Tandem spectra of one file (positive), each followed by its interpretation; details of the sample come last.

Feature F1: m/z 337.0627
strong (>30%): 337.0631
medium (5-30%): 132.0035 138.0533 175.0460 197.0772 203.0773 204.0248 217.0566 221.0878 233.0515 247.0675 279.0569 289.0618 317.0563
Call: Unassigned. Observed at 151 s.

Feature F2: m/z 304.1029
strong (>30%): 111.0442 [C6H7O2+] 127.0393 [C6H7O3+] 159.0280
medium (5-30%): 75.0706 85.0287 [C4H5O2+] 90.9767 112.0478 123.8349 141.0185 [C6H5O4+] 193.0447 253.8815 255.2866
Call: Likely formula C12H14O8 ([M+NH4]+, ion C12H18NO8+). Observed at 97 s.
Ranked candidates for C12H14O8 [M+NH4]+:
  O=C(O)C1OC(Oc2cccc(O)c2)C(O)C(O)C1O 0.21
  Quinol glucuronide, O=C(O)C1OC(Oc2ccc(O)cc2)C(O)C(O)C1O 0.12
  none of these 0.67

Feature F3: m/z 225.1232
strong (>30%): 93.0701 [C7H9+] 121.0652 [C8H9O+] 134.0969 [C9H12N+ (loss of C2H5NO3)] 161.1076 [C10H13N2+ (loss of CH2O2 + H2O)] 165.0551 [C9H9O3+ (loss of C2H8N2)]
medium (5-30%): 58.0656 [C3H8N+] 60.0813 [C3H10N+] 79.0544 [C6H7+] 84.9598 90.9767 166.0583 197.1287 [C10H17N2O2+ (loss of CO)] 209.1291 225.1232 [C11H17N2O3+ precursor]
Call: The ion is C11H17N2O3+. Observed at 173 s.

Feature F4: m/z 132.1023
strong (>30%): 86.0966 [C5H12N+ (loss of CH2O2)]
medium (5-30%): 69.0703 [C5H9+ (loss of CH5NO2)] 72.0811 [C4H10N+ (loss of C2H4O2)] 72.9374 87.0999 88.0759 [C4H10NO+ (loss of C2H4O)] 90.0550 [C3H8NO2+ (loss of C3H6)] 113.9639 114.0917 [C6H12NO+ (loss of H2O)] 122.0196 125.0028
weak (<5%): 70.0655 [C4H8N+ (loss of C2H6O2)] 99.0033 132.1022 [C6H14NO2+ precursor]
Call: Likely formula C6H13NO2 ([M+H]+, ion C6H14NO2+). Class: Carboxylic acids and derivatives. Observed at 95 s.
Ranked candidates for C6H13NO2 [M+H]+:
  Leucine, CC(C)CC(N)C(=O)O 0.29
  Isoleucine, CCC(C)C(N)C(=O)O 0.12
  Norleucine, CCCCC(N)C(=O)O 0.05
  none of these 0.54

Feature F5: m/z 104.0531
strong (>30%): 56.0500 [C3H6N+ (loss of CH4S)] 61.0111 [C2H5S+ (loss of C2H5N)]
medium (5-30%): 58.0657 [C3H8N+ (loss of CH2S)] 60.0449 60.0813 [C3H10N+ (loss of CS)]
weak (<5%): 57.0534 62.0605 86.0602 87.0443
Call: The ion is C4H10NS+. May be an in-source fragment. Observed at 52 s.

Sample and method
Organism: Rattus norvegicus
Mass spectrometer: Q Exactive
Run details: sex: male
Title: Nicotine Feeding Response Metabolomics
